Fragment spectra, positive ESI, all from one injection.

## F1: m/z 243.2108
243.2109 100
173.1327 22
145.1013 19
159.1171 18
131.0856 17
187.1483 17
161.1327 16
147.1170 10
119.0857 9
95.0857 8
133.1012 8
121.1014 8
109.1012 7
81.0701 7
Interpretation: Composition C18H27+; not identified further. May be an in-source fragment. Estimated probability 1.00. Retention time: 412 s.
Peak assignments: 243.2109: C18H27+ (precursor); 187.1483: C14H19+; 173.1327: C13H17+; 161.1327: C12H17+; 159.1171: C12H15+; 147.1170: C11H15+; 145.1013: C11H13+; 133.1012: C10H13+; 131.0856: C10H11+; 121.1014: C9H13+; 119.0857: C9H11+; 109.1012: C8H13+; 95.0857: C7H11+; 81.0701: C6H9+

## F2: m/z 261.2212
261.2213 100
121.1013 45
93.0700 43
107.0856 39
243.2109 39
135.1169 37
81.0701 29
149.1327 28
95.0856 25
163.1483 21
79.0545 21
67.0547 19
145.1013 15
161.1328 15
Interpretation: Composition C18H29O+; not identified further. Estimated probability 1.00. Retention time: 411 s.
Peak assignments: 261.2213: C18H29O+ (precursor); 243.2109: C18H27+; 163.1483: C12H19+; 161.1328: C12H17+; 149.1327: C11H17+; 145.1013: C11H13+; 135.1169: C10H15+; 121.1013: C9H13+; 107.0856: C8H11+; 95.0856: C7H11+; 93.0700: C7H9+; 81.0701: C6H9+; 79.0545: C6H7+; 67.0547: C5H7+

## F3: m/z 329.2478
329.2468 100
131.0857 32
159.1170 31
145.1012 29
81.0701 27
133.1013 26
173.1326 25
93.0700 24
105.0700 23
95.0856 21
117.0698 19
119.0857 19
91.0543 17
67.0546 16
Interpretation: Composition C22H33O2+; not identified further. Estimated probability 1.00. Retention time: 405 s.
Peak assignments: 329.2468: C22H33O2+ (precursor); 173.1326: C13H17+; 159.1170: C12H15+; 145.1012: C11H13+; 133.1013: C10H13+; 131.0857: C10H11+; 119.0857: C9H11+; 117.0698: C9H9+; 105.0700: C8H9+; 95.0856: C7H11+; 93.0700: C7H9+; 91.0543: C7H7+; 81.0701: C6H9+; 67.0546: C5H7+

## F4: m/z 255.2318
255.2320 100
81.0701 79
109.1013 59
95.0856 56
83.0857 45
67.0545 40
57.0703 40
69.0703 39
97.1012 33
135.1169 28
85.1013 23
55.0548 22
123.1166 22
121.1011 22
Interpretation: Composition C16H31O2+; not identified further. Estimated probability 1.00. Retention time: 413 s.
Peak assignments: 255.2320: C16H31O2+ (precursor); 135.1169: C10H15+; 123.1166: C9H15+; 121.1011: C9H13+; 109.1013: C8H13+; 97.1012: C7H13+; 95.0856: C7H11+; 85.1013: C6H13+; 83.0857: C6H11+; 81.0701: C6H9+; 69.0703: C5H9+; 67.0545: C5H7+; 57.0703: C4H9+; 55.0548: C4H7+

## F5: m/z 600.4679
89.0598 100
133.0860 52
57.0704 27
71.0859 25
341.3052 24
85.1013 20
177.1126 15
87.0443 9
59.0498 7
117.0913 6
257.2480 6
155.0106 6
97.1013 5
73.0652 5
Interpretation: Neutral formula C30H62O10 ([M+NH4]+); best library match Polidocanol, SMILES CCCCCCCCCCCCOCCOCCOCCOCCOCCOCCOCCOCCOCCO. Branching and double-bond position are not determined by this spectrum. Retention time: 405 s.
Peak assignments: 257.2480: C16H33O2+; 177.1126: C8H17O4+; 133.0860: C6H13O3+; 117.0913: C6H13O2+; 97.1013: C7H13+; 89.0598: C4H9O2+; 87.0443: C4H7O2+; 85.1013: C6H13+; 73.0652: C4H9O+; 71.0859: C5H11+; 57.0704: C4H9+

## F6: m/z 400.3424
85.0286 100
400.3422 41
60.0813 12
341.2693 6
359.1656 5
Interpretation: Composition C23H46NO4+; not identified further. Likely class: Fatty Acyls. Estimated probability 1.00. Retention time: 407 s.
Peak assignments: 400.3422: C23H46NO4+ (precursor); 341.2693: C20H37O4+; 85.0286: C4H5O2+; 60.0813: C3H10N+

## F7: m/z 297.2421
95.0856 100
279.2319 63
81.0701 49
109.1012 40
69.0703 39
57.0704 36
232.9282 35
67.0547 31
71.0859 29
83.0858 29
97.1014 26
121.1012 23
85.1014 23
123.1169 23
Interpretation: Composition C18H33O3+; not identified further. Estimated probability 1.00. Retention time: 401 s.
Peak assignments: 279.2319: C18H31O2+; 123.1169: C9H15+; 121.1012: C9H13+; 109.1012: C8H13+; 97.1014: C7H13+; 95.0856: C7H11+; 85.1014: C6H13+; 83.0858: C6H11+; 81.0701: C6H9+; 71.0859: C5H11+; 69.0703: C5H9+; 67.0547: C5H7+; 57.0704: C4H9+

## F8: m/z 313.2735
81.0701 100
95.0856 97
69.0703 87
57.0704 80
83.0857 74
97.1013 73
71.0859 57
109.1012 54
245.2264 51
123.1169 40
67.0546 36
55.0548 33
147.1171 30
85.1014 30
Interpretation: Composition C19H37O3+; not identified further. Estimated probability 1.00. Retention time: 407 s.
Peak assignments: 245.2264: C18H29+; 147.1171: C11H15+; 123.1169: C9H15+; 109.1012: C8H13+; 97.1013: C7H13+; 95.0856: C7H11+; 85.1014: C6H13+; 83.0857: C6H11+; 81.0701: C6H9+; 71.0859: C5H11+; 69.0703: C5H9+; 67.0546: C5H7+; 57.0704: C4H9+; 55.0548: C4H7+

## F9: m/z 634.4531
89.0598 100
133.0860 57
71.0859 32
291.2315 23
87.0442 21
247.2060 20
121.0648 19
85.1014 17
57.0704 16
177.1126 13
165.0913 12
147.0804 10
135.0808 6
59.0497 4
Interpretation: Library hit: Nonoxynol-9; C33H60O10; [M+NH4]+; CCCCCCCCCc1ccc(OCCOCCOCCOCCOCCOCCOCCOCCOCCO)cc1. Regioisomers cannot be ruled out by MS2. Retention time: 409 s.
Peak assignments: 291.2315: C19H31O2+; 247.2060: C17H27O+; 177.1126: C8H17O4+; 165.0913: C10H13O2+; 147.0804: C10H11O+; 135.0808: C9H11O+; 133.0860: C6H13O3+; 121.0648: C8H9O+; 89.0598: C4H9O2+; 87.0442: C4H7O2+; 85.1014: C6H13+; 71.0859: C5H11+; 57.0704: C4H9+

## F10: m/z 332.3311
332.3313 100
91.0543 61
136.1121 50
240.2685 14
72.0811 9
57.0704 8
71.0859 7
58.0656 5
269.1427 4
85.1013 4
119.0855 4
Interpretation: Composition C23H42N+; not identified further. Estimated probability 1.00. Retention time: 408 s.
Possible structures for C23H42N [M]+ (probability): 0.12 benzyl-dimethyl-tetradecan-2-ylazanium, CCCCCCCCCCCCC(C)[N+](C)(C)Cc1ccccc1; 0.06 Benzyl-dimethyl-tetradecylammonium, CCCCCCCCCCCCCC[N+](C)(C)Cc1ccccc1; 0.82 none of these
Peak assignments: 332.3313: C23H42N+ (precursor); 240.2685: C16H34N+; 136.1121: C9H14N+; 119.0855: C9H11+; 91.0543: C7H7+; 85.1013: C6H13+; 72.0811: C4H10N+; 71.0859: C5H11+; 58.0656: C3H8N+; 57.0704: C4H9+

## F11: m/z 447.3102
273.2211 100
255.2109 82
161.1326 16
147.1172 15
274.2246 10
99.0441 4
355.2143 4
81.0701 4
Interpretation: Ion C27H43O5+, likely [M+H]+ of C27H42O5; structure open. Estimated probability 0.97. Retention time: 399 s.
Possible structures for C27H42O5 [M+H]+ (probability): 0.30 CC1COC2(OC3CC4C5CCC6CC(O)CCC6(C)C5CCC4(C)C3C2C)C(O)C1=O; 0.04 CC1C2C(CC3C4CCC5CC(O)CCC5(C)C4CCC32C)OC12CCC(C(=O)O)CO2 (in silico); 0.66 none of these
Peak assignments: 273.2211: C19H29O+; 255.2109: C19H27+; 161.1326: C12H17+; 147.1172: C11H15+; 99.0441: C5H7O2+; 81.0701: C6H9+

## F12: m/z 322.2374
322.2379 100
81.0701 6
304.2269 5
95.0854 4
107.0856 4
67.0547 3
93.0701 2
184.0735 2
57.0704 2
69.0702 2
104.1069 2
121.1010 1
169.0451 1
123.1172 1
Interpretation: C19H32NO3+ fits the precursor and fragments; [M+H]+ of C19H31NO3. Structure not assigned. Retention time: 411 s.
Peak assignments: 322.2379: C19H32NO3+ (precursor); 304.2269: C19H30NO2+; 123.1172: C9H15+; 121.1010: C9H13+; 107.0856: C8H11+; 104.1069: C5H14NO+; 95.0854: C7H11+; 93.0701: C7H9+; 81.0701: C6H9+; 69.0702: C5H9+; 67.0547: C5H7+; 57.0704: C4H9+

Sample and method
Sample origin: Mus musculus
MS platform: Q Exactive
Study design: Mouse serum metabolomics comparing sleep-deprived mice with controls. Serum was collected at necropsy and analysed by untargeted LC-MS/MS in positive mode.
Material: serum
Method: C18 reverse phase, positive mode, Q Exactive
Strain: C57BL/6N
Extract: methanol-water (4:1)
Treatment: sleep deprivation
Dataset: ONR Primary - plasma
Keywords: sleep, GNPS, plasma, metabolomics
